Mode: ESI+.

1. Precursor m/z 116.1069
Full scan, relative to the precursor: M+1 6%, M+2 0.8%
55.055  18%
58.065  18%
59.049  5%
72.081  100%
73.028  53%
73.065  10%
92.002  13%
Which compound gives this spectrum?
Composition C6H14NO+; not identified further. Observed at 432 s. Energy setting: 53.
Peak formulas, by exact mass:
  m/z 55.055 C4H7+ loss of C2H7NO
  m/z 58.065 C3H8N+ loss of C3H6O
  m/z 59.049 C3H7O+ loss of C3H7N
  m/z 72.081 C4H10N+ loss of C2H4O
  m/z 73.065 C4H9O+ loss of C2H5N

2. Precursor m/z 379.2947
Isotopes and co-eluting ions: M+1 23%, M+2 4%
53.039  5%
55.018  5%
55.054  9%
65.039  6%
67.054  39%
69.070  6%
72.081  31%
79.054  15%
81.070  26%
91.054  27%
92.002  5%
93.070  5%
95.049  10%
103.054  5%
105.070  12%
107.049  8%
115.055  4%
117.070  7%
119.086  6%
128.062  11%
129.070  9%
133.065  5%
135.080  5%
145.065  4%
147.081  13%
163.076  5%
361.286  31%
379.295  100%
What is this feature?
Level 4: C22H38N2O3 | [M+H]+. Observed at 429 s. Energy setting: 53.
Peak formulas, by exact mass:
  m/z 53.039 C4H5+
  m/z 55.018 C3H3O+
  m/z 55.054 C4H7+
  m/z 65.039 C5H5+
  m/z 67.054 C5H7+
  m/z 69.070 C5H9+
  m/z 72.081 C4H10N+
  m/z 79.054 C6H7+
  m/z 81.070 C6H9+
  m/z 91.054 C7H7+
  m/z 93.070 C7H9+
  m/z 95.049 C6H7O+
  m/z 103.054 C8H7+
  m/z 105.070 C8H9+
  m/z 107.049 C7H7O+
  m/z 115.055 C9H7+
  m/z 117.070 C9H9+
  m/z 119.086 C9H11+
  m/z 128.062 C10H8+•
  m/z 129.070 C10H9+
  m/z 133.065 C9H9O+
  m/z 135.080 C9H11O+
  m/z 145.065 C10H9O+
  m/z 147.081 C10H11O+
  m/z 163.076 C10H11O2+
  m/z 361.286 C22H37N2O2+ loss of H2O
  m/z 379.295 C22H39N2O3+ precursor

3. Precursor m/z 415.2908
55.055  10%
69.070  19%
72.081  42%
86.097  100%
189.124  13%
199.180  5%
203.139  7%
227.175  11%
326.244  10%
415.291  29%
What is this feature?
Ion C20H39N4O5+, likely [M+H]+ of C20H38N4O5; structure open. Observed at 452 s. Energy setting: 53.
Peak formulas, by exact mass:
  m/z 55.055 C4H7+
  m/z 69.070 C5H9+
  m/z 72.081 C4H10N+
  m/z 86.097 C5H12N+
  m/z 189.124 C8H17N2O3+
  m/z 199.180 C11H23N2O+
  m/z 203.139 C9H19N2O3+
  m/z 227.175 C12H23N2O2+
  m/z 326.244 C17H32N3O3+ loss of C3H7NO2
  m/z 415.291 C20H39N4O5+ precursor

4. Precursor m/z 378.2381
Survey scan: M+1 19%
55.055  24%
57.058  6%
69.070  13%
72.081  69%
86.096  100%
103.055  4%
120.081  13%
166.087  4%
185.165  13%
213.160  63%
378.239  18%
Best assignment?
Ion C20H32N3O4+, likely [M+H]+ of C20H31N3O4; structure open. Class: Polypeptides. Observed at 445 s. Energy setting: 53.
Ranked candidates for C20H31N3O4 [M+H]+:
  Ile-Val-Phe, CCC(C)C(N)C(=O)NC(C(=O)NC(Cc1ccccc1)C(=O)O)C(C)C, p=44%
  Leu-Val-Phe, CC(C)CC(N)C(=O)NC(C(=O)NC(Cc1ccccc1)C(=O)O)C(C)C, p=4%
  Val-Ile-Phe, CCC(C)C(NC(=O)C(N)C(C)C)C(=O)NC(Cc1ccccc1)C(=O)O, p=3%
  none of these, p=49%
Peak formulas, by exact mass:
  m/z 55.055 C4H7+
  m/z 69.070 C5H9+
  m/z 72.081 C4H10N+
  m/z 86.096 C5H12N+
  m/z 103.055 C8H7+
  m/z 120.081 C8H10N+
  m/z 166.087 C9H12NO2+
  m/z 185.165 C10H21N2O+
  m/z 213.160 C11H21N2O2+
  m/z 378.239 C20H32N3O4+ precursor

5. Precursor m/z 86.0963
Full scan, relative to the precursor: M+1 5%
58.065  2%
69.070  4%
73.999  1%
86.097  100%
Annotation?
Composition C5H12N+; not identified further. May be an in-source fragment. Observed at 452 s. Energy setting: 53.
Peak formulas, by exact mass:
  m/z 58.065 C3H8N+ loss of C2H4
  m/z 69.070 C5H9+ loss of NH3
  m/z 86.097 C5H12N+ precursor

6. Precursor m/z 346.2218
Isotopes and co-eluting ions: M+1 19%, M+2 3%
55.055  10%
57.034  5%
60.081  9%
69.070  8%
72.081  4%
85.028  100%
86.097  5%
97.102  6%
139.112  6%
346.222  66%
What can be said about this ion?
[M+H]+ of CAR 10:1;O2, C17H31NO6 (rule-based lipid annotation). Observed at 425 s. Energy setting: 53.
Peak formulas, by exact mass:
  m/z 55.055 C4H7+
  m/z 57.034 C3H5O+
  m/z 60.081 C3H10N+
  m/z 69.070 C5H9+
  m/z 72.081 C4H10N+
  m/z 85.028 C4H5O2+
  m/z 86.097 C5H12N+
  m/z 97.102 C7H13+
  m/z 139.112 C9H15O+
  m/z 346.222 C17H32NO6+ precursor

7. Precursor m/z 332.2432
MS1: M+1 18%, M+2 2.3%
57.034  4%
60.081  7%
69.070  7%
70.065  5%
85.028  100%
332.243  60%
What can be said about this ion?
acylcarnitine; CAR 10:0;O; C17H33NO5; [M+H]+. Observed at 429 s. Energy setting: 53.
Peak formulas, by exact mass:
  m/z 57.034 C3H5O+
  m/z 60.081 C3H10N+
  m/z 69.070 C5H9+
  m/z 70.065 C4H8N+
  m/z 85.028 C4H5O2+
  m/z 332.243 C17H34NO5+ precursor

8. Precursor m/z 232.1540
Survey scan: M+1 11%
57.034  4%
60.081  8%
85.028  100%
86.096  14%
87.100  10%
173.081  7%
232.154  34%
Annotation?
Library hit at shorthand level: CAR 4:0 | C11H22NO4 | [M]+. The spectrum gives chain length, not branching or attachment site. Belongs to acylcarnitine. Observed at 452 s. Energy setting: 53.
Peak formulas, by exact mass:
  m/z 57.034 C3H5O+
  m/z 60.081 C3H10N+
  m/z 85.028 C4H5O2+
  m/z 173.081 C8H13O4+ loss of C3H9N
  m/z 232.154 C11H22NO4+ precursor

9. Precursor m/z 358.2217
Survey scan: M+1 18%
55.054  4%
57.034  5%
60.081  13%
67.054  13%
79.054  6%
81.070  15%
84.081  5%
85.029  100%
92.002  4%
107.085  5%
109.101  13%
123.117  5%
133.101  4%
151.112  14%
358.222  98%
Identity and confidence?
Fragments are those of a acylcarnitine. Mass fits CAR 11:2;O2, C18H31NO6, as [M+H]+. Observed at 423 s. Energy setting: 53.
Peak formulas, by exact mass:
  m/z 55.054 C4H7+
  m/z 57.034 C3H5O+
  m/z 60.081 C3H10N+
  m/z 67.054 C5H7+
  m/z 79.054 C6H7+
  m/z 81.070 C6H9+
  m/z 84.081 C5H10N+
  m/z 85.029 C4H5O2+
  m/z 107.085 C8H11+
  m/z 109.101 C8H13+
  m/z 123.117 C9H15+
  m/z 133.101 C10H13+
  m/z 151.112 C10H15O+
  m/z 358.222 C18H32NO6+ precursor

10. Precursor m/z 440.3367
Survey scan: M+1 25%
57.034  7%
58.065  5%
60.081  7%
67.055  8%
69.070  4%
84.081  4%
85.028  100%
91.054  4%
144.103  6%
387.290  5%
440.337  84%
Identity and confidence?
[M+H]+ of CAR 18:2;O, C25H45NO5 (rule-based lipid annotation). The places of the oxygens and of any double bond are not determined. Observed at 409 s. Energy setting: 53.
Peak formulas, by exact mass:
  m/z 57.034 C3H5O+
  m/z 58.065 C3H8N+
  m/z 60.081 C3H10N+
  m/z 67.055 C5H7+
  m/z 69.070 C5H9+
  m/z 84.081 C5H10N+
  m/z 85.028 C4H5O2+
  m/z 91.054 C7H7+
  m/z 144.103 C7H14NO2+
  m/z 387.290 C25H39O3+ loss of 2 H2O + NH3
  m/z 440.337 C25H46NO5+ precursor

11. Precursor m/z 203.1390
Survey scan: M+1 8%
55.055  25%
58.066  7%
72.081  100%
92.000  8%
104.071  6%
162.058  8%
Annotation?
Composition C9H19N2O3+; not identified further. Class: Carboxylic acids and derivatives. Observed at 435 s. Energy setting: 53.
Peak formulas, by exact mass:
  m/z 55.055 C4H7+
  m/z 58.066 C3H8N+
  m/z 72.081 C4H10N+
  m/z 104.071 C4H10NO2+ loss of C5H9NO

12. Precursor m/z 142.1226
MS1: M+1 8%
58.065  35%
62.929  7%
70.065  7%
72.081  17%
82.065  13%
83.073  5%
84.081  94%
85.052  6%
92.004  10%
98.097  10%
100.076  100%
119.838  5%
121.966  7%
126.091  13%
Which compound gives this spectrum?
Composition C8H16NO+; not identified further. Observed at 426 s. Energy setting: 53.
Peak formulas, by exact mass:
  m/z 58.065 C3H8N+ loss of C5H8O
  m/z 70.065 C4H8N+ loss of C4H8O
  m/z 72.081 C4H10N+ loss of C4H6O
  m/z 82.065 C5H8N+ loss of C3H8O
  m/z 84.081 C5H10N+ loss of C3H6O
  m/z 98.097 C6H12N+ loss of C2H4O
  m/z 100.076 C5H10NO+ loss of C3H6
  m/z 126.091 C7H12NO+ loss of CH4

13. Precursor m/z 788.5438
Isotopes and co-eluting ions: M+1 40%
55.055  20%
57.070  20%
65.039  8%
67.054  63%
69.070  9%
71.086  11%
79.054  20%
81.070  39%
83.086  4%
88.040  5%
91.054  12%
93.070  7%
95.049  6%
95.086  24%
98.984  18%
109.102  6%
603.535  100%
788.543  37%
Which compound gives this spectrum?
Fragments are those of a phosphatidylserine. Mass fits PS 36:2, C42H78NO10P, as [M+H]+. Sum composition; the individual chains are not resolved. Observed at 442 s. Energy setting: 53.
Peak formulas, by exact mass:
  m/z 55.055 C4H7+
  m/z 57.070 C4H9+
  m/z 65.039 C5H5+
  m/z 67.054 C5H7+
  m/z 69.070 C5H9+
  m/z 71.086 C5H11+
  m/z 79.054 C6H7+
  m/z 81.070 C6H9+
  m/z 83.086 C6H11+
  m/z 88.040 C3H6NO2+
  m/z 91.054 C7H7+
  m/z 93.070 C7H9+
  m/z 95.049 C6H7O+
  m/z 95.086 C7H11+
  m/z 98.984 H4O4P+
  m/z 109.102 C8H13+
  m/z 603.535 C39H71O4+
  m/z 788.543 C42H79NO10P+ precursor

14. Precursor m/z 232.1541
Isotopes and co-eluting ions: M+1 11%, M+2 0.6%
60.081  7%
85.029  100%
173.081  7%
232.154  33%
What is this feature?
[M]+ of CAR 4:0, C11H22NO4; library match, given at the level the spectrum supports. Compound class: acylcarnitine. Observed at 422 s. Energy setting: 53.
Peak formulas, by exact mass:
  m/z 60.081 C3H10N+
  m/z 85.029 C4H5O2+
  m/z 173.081 C8H13O4+ loss of C3H9N
  m/z 232.154 C11H22NO4+ precursor

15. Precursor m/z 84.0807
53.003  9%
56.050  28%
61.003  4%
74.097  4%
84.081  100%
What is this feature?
Composition C5H10N+; not identified further. Observed at 445 s. Energy setting: 53.
Ranked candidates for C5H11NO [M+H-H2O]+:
  N-Butylformamide, CCCCNC=O, p=28%
  Isovaleramide, CC(C)CC(N)=O, p=10%
  N-Isobutylformamide, CC(C)CNC=O, p=6%
  N-propylacetamide, CCCNC(C)=O, p=5%
  Pentanamide, CCCCC(N)=O, p=5%
  none of these, p=46%
Peak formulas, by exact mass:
  m/z 56.050 C3H6N+ loss of C2H4
  m/z 84.081 C5H10N+ precursor

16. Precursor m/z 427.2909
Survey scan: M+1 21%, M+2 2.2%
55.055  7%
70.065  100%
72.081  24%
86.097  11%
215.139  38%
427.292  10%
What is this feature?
Ion C21H39N4O5+, likely [M+H]+ of C21H38N4O5; structure open. Class: Polypeptides. Observed at 451 s. Energy setting: 53.
Ranked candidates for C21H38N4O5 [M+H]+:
  CC(C)CC(NC(=O)C(N)C(C)C)C(=O)N1CCCC1C(=O)NC(C(=O)O)C(C)C, p=15%
  CCC(C)C(NC(=O)C(N)C(C)C)C(=O)N1CCCC1C(=O)NC(C(=O)O)C(C)C (in silico), p=7%
  none of these, p=78%
Peak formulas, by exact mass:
  m/z 55.055 C4H7+
  m/z 70.065 C4H8N+
  m/z 72.081 C4H10N+
  m/z 86.097 C5H12N+
  m/z 215.139 C10H19N2O3+
  m/z 427.292 C21H39N4O5+ precursor

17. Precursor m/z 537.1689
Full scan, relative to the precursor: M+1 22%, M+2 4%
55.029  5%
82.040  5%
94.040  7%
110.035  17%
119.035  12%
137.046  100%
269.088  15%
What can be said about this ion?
Composition C20H25N8O10+; not identified further. Class: Purine nucleosides. Observed at 442 s. Energy setting: 53.
Ranked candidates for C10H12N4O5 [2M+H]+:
  Inosine, O=c1nc[nH]c2c1ncn2C1OC(CO)C(O)C1O, p=30%
  none of these, p=70%
Peak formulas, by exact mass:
  m/z 55.029 C2H3N2+
  m/z 82.040 C3H4N3+
  m/z 94.040 C4H4N3+
  m/z 110.035 C4H4N3O+
  m/z 119.035 C5H3N4+
  m/z 137.046 C5H5N4O+
  m/z 269.088 C10H13N4O5+

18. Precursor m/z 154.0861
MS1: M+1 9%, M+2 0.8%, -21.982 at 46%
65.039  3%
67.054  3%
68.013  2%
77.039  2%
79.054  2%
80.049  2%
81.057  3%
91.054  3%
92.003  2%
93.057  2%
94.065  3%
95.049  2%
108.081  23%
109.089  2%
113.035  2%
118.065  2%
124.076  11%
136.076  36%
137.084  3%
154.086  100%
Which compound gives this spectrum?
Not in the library, but it fragments like 4-Aminophenylacetic acid (Nc1ccc(CC(=O)O)cc1) offset by +2.0157 = +H2. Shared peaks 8, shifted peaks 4. Ion C8H12NO2+, neutral C8H11NO2. The scaffold is a hypothesis. Observed at 422 s. Energy setting: 53.
Peak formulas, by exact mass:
  m/z 65.039 C5H5+ loss of C3H7NO2
  m/z 67.054 C5H7+ loss of C3H5NO2
  m/z 77.039 C6H5+ loss of C2H7NO2
  m/z 79.054 C6H7+ loss of C2H5NO2
  m/z 80.049 C5H6N+ loss of C3H6O2
  m/z 94.065 C6H8N+ loss of C2H4O2
  m/z 95.049 C6H7O+ loss of C2H5NO
  m/z 108.081 C7H10N+ loss of CH2O2
  m/z 124.076 C7H10NO+ loss of CH2O
  m/z 136.076 C8H10NO+ loss of H2O
  m/z 154.086 C8H12NO2+ precursor

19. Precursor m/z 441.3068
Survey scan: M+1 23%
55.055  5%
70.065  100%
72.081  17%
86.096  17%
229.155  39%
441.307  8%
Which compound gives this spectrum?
Ion C22H41N4O5+, likely [M+H]+ of C22H40N4O5; structure open. Observed at 432 s. Energy setting: 53.
Ranked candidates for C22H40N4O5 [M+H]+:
  CCC(C)C(N)C(=O)NC(C(=O)N1CCCC1C(=O)NC(C(=O)O)C(C)CC)C(C)C (in silico), p=13%
  none of these, p=87%
Peak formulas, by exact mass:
  m/z 55.055 C4H7+
  m/z 70.065 C4H8N+
  m/z 72.081 C4H10N+
  m/z 86.096 C5H12N+
  m/z 229.155 C11H21N2O3+
  m/z 441.307 C22H41N4O5+ precursor

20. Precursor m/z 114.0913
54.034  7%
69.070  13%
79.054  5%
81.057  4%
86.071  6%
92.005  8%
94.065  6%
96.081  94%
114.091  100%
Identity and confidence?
Ion C6H12NO+, likely [M+H]+ of C6H11NO; structure open. Observed at 442 s. Energy setting: 53.
Ranked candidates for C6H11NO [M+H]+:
  2-Acetylpyrrolidine, CC(=O)C1CCCN1, p=22%
  2-[[(1E)-buta-1,3-dienyl]amino]ethanol, C=CC=CNCCO, p=8%
  none of these, p=70%
Peak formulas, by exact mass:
  m/z 54.034 C3H4N+ loss of C3H8O
  m/z 69.070 C5H9+ loss of CH3NO
  m/z 79.054 C6H7+ loss of H2O + NH3
  m/z 96.081 C6H10N+ loss of H2O
  m/z 114.091 C6H12NO+ precursor

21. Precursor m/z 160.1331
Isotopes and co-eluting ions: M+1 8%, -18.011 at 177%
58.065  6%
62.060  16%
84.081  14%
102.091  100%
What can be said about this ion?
Composition C8H18NO2+; not identified further. Observed at 416 s. Energy setting: 53.
Peak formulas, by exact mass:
  m/z 58.065 C3H8N+
  m/z 62.060 C2H8NO+ loss of C6H10O
  m/z 84.081 C5H10N+ loss of C3H8O2
  m/z 102.091 C5H12NO+ loss of C3H6O

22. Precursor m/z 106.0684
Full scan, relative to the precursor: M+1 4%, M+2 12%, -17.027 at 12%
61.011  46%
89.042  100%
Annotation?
Composition C4H12NS+; not identified further. Class: Thioethers. Observed at 448 s. Energy setting: 53.
Peak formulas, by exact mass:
  m/z 61.011 C2H5S+ loss of C2H7N
  m/z 89.042 C4H9S+ loss of NH3

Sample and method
Species: Mus musculus
Acquired on: Thermo Q Exactive Orbitrap
Dose: 3 µg per mouse
Material: duodenum intestinal content
Treatment: intracerebroventricular leptin
Time: 4 h after injection
Sample: chromatography: HILIC; Merck SeQuant ZIC-HILIC (150 x 2.1 mm, 5 µm); sample source: Intestinal content
Project: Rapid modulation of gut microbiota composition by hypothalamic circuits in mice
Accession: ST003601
